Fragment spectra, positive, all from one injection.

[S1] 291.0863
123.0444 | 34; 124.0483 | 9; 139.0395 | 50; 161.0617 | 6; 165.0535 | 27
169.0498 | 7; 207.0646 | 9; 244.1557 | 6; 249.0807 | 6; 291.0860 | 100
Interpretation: Level 3: C15H14O6 | [M+H]+ | epicatechin or isomer | Oc1cc(O)c2c(c1)OC(c1ccc(O)c(O)c1)C(O)C2 Could also be 3`,4,4`,5,7-Pentahydroxyflavan (Oc1cc(O)c2c(c1)OC(c1ccc(O)c(O)c1)CC2O). Belongs to Phenylpropanoids and polyketides / Flavonoids. Eluted at 113 s.
Annotated peaks: 291.0860 C15H15O6+ precursor | 207.0646 C11H11O4+ (C4H4O2 lost) | 169.0498 C8H9O4+ | 165.0535 C9H9O3+ | 139.0395 C7H7O3+ | 123.0444 C7H7O2+

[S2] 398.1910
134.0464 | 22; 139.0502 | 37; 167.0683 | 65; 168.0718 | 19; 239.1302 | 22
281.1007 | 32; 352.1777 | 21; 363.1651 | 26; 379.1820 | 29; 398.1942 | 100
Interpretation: Unknown. Eluted at 137 s.

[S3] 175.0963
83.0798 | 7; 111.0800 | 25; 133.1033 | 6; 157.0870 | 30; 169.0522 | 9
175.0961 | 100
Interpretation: C8H15O4+; most likely C8H14O4 as [M+H]+. No structure assigned. Eluted at 159 s.
Ranked candidates for C8H14O4 [M+H]+: 2-[(2S,3R)-2-hydroxy-2-methyloxolan-3-yl]propanoic acid, CC(C(=O)O)C1CCOC1(C)O, p=0.25 | (2-hydroxy-3,5-dimethyloxan-4-yl) formate, CC1COC(O)C(C)C1OC=O, p=0.06 | not listed, p=0.69
Annotated peaks: 175.0961 C8H15O4+ precursor | 157.0870 C8H13O3+ (H2O lost) | 111.0800 C7H11O+ (CH2O2 + H2O lost)

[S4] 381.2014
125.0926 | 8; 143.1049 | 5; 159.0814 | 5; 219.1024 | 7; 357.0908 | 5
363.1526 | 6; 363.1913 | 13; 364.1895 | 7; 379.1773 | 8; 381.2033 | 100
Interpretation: Unknown. Eluted at 163 s.

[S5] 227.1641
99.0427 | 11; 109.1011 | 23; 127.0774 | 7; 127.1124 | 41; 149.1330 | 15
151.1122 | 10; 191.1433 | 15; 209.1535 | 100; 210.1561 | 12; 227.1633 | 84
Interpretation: Composition C13H23O3+; not identified further. Eluted at 177 s.
Annotated peaks: 227.1633 C13H23O3+ precursor | 209.1535 C13H21O2+ (H2O lost) | 191.1433 C13H19O+ (2 H2O lost) | 151.1122 C10H15O+ (C3H8O2 lost) | 149.1330 C11H17+ (C2H6O3 lost) | 127.1124 C8H15O+ | 109.1011 C8H13+ | 99.0427 C5H7O2+

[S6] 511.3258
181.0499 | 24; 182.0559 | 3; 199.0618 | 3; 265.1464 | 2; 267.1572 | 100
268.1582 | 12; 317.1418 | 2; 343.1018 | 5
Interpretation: Composition C26H48NaO8+; not identified further. Eluted at 177 s.
Annotated peaks: 181.0499 C9H9O4+

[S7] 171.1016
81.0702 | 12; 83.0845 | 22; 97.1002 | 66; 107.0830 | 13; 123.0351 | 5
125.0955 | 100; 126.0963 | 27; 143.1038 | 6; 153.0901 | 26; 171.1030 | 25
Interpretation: Composition C9H15O3+; not identified further. Eluted at 187 s.
Ranked candidates for C9H14O3 [M+H]+: 3-butyl-3-methyloxolane-2,5-dione, CCCCC1(C)CC(=O)OC1=O, p=0.05 | 3,3,4,4-tetramethyloxane-2,6-dione, CC1(C)CC(=O)OC(=O)C1(C)C, p=0.05 | 3-methyl-3-propyloxane-2,6-dione, CCCC1(C)CCC(=O)OC1=O, p=0.03 | not listed, p=0.87
Annotated peaks: 171.1030 C9H15O3+ precursor | 153.0901 C9H13O2+ (H2O lost) | 125.0955 C8H13O+ (CH2O2 lost) | 97.1002 C7H13+ (C2H2O3 lost) | 83.0845 C6H11+ (C3H4O3 lost) | 81.0702 C6H9+ (C3H6O3 lost)

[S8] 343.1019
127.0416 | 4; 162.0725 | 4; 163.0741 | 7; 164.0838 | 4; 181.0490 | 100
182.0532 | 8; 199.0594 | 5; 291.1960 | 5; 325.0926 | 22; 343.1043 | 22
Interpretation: Composition C15H19O9+; not identified further. Eluted at 197 s.
Annotated peaks: 343.1043 C15H19O9+ precursor | 325.0926 C15H17O8+ (H2O lost) | 199.0594 C9H11O5+ | 181.0490 C9H9O4+ | 163.0741 C10H11O2+

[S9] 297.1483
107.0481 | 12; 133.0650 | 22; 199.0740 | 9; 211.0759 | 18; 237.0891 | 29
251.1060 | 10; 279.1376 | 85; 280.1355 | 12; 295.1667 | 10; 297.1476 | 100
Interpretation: Composition C19H21O3+; not identified further. Eluted at 198 s.
Annotated peaks: 297.1476 C19H21O3+ precursor | 279.1376 C19H19O2+ (H2O lost) | 251.1060 C17H15O2+ (C2H6O lost) | 237.0891 C16H13O2+ (C3H8O lost) | 211.0759 C14H11O2+ (C5H10O lost) | 199.0740 C13H11O2+ (C6H10O lost) | 133.0650 C9H9O+ | 107.0481 C7H7O+

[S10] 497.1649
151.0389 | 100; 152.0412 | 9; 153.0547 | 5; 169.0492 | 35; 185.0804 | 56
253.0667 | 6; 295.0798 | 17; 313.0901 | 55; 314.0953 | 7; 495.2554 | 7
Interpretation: C23H29O12+; most likely C23H28O12 as [M+H]+. No structure assigned. Likely class: Tannins. Eluted at 200 s.
Ranked candidates for C23H28O12 [M+H]+: COc1cc(C(=O)OCC2OC(Oc3cc(OC)c(OC)c(OC)c3)C(O)C(O)C2O)ccc1O, p=0.52 | not listed, p=0.48
Annotated peaks: 313.0901 C14H17O8+ | 295.0798 C14H15O7+ | 185.0804 C9H13O4+ | 169.0492 C8H9O4+ | 153.0547 C8H9O3+ | 151.0389 C8H7O3+

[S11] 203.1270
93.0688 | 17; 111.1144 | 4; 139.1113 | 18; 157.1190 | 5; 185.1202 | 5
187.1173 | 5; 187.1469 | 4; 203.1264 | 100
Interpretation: C10H19O4+; most likely C10H18O4 as [M+H]+. No structure assigned. Eluted at 212 s.
Ranked candidates for C10H18O4 [M+H]+: Sebacic acid, O=C(O)CCCCCCCCC(=O)O, p=0.14 | not listed, p=0.86
Annotated peaks: 203.1264 C10H19O4+ precursor | 139.1113 C9H15O+ (CH2O2 + H2O lost) | 93.0688 C7H9+

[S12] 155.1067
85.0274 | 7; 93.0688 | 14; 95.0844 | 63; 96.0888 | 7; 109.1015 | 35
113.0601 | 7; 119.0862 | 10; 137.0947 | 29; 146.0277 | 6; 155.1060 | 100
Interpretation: Composition C9H15O2+; not identified further. Eluted at 214 s.
Annotated peaks: 155.1060 C9H15O2+ precursor | 137.0947 C9H13O+ (H2O lost) | 119.0862 C9H11+ (2 H2O lost) | 113.0601 C6H9O2+ (C3H6 lost) | 109.1015 C8H13+ (CH2O2 lost) | 95.0844 C7H11+ (C2H4O2 lost) | 93.0688 C7H9+ (C2H6O2 lost) | 85.0274 C4H5O2+ (C5H10 lost)

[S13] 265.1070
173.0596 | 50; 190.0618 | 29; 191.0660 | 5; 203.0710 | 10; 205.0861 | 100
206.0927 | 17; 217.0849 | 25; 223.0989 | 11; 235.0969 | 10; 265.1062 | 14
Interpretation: Composition C14H17O5+; not identified further. Eluted at 219 s.
Annotated peaks: 265.1062 C14H17O5+ precursor | 235.0969 C13H15O4+ (CH2O lost) | 217.0849 C13H13O3+ (CH4O2 lost) | 205.0861 C12H13O3+ (C2H4O2 lost) | 203.0710 C12H11O3+ (C2H6O2 lost) | 173.0596 C11H9O2+ (C3H8O3 lost)

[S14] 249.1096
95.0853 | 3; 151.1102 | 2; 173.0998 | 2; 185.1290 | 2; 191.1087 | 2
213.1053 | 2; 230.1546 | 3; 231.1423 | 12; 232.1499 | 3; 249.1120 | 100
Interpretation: Unassigned. Eluted at 222 s.

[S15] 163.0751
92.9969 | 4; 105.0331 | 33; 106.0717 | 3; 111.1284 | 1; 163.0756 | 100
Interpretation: Composition C10H11O2+; not identified further. Possibly formed in the source. Eluted at 244 s.
Annotated peaks: 163.0756 C10H11O2+ precursor | 105.0331 C7H5O+ (C3H6O lost)

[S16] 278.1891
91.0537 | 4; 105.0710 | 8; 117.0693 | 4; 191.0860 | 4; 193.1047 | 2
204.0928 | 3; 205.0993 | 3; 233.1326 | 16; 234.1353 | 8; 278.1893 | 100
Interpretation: Composition C20H24N+; not identified further. Eluted at 247 s.
Annotated peaks: 278.1893 C20H24N+ precursor | 233.1326 C18H17+ (C2H7N lost) | 205.0993 C16H13+ (C4H11N lost) | 191.0860 C15H11+ (C5H13N lost) | 117.0693 C9H9+ | 105.0710 C8H9+ | 91.0537 C7H7+

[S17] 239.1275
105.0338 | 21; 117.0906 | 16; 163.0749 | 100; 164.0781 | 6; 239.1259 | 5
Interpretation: C13H19O4+; most likely C13H18O4 as [M+H]+. No structure assigned. Likely class: Benzene and substituted derivatives. Eluted at 248 s.
Ranked candidates for C13H18O4 [M+H]+: 1-(2-hydroxypropoxy)propan-2-yl benzoate, CC(O)COCC(C)OC(=O)c1ccccc1, p=0.30 | 3-(3-hydroxypropoxy)propyl benzoate, O=C(OCCCOCCCO)c1ccccc1, p=0.12 | 2-(2-hydroxypropoxy)propyl benzoate, CC(O)COC(C)COC(=O)c1ccccc1, p=0.06 | 1-(1-hydroxypropan-2-yloxy)propan-2-yl benzoate, CC(CO)OCC(C)OC(=O)c1ccccc1, p=0.06 | 2-(1-hydroxypropan-2-yloxy)propyl benzoate, CC(CO)OC(C)COC(=O)c1ccccc1, p=0.03 | not listed, p=0.43
Annotated peaks: 239.1259 C13H19O4+ precursor | 163.0749 C10H11O2+ (C3H8O2 lost) | 117.0906 C6H13O2+ | 105.0338 C7H5O+

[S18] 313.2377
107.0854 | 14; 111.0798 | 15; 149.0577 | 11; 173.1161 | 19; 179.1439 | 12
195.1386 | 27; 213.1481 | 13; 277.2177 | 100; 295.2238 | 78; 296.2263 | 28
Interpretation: Composition C18H33O4+; not identified further. Eluted at 250 s.
Annotated peaks: 295.2238 C18H31O3+ (H2O lost) | 277.2177 C18H29O2+ (2 H2O lost) | 213.1481 C12H21O3+ | 195.1386 C12H19O2+ | 179.1439 C12H19O+ | 173.1161 C9H17O3+ | 111.0798 C7H11O+ | 107.0854 C8H11+

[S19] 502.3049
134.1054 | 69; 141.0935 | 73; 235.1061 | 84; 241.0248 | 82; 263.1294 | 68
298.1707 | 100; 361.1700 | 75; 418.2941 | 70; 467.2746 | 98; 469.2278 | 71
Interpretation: Not annotated. Eluted at 258 s.

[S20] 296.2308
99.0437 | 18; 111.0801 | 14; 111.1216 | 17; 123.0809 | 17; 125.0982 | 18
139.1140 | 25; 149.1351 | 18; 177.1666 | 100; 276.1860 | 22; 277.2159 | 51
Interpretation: Unknown. Eluted at 284 s.

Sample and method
Organism: Homo sapiens
Instrument: maXis
Preparation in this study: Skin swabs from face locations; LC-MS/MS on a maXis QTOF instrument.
Time: day 1, 4 hours after first use
Material: facial skin swab
Treatment: Colgate facial cleanser
Dataset: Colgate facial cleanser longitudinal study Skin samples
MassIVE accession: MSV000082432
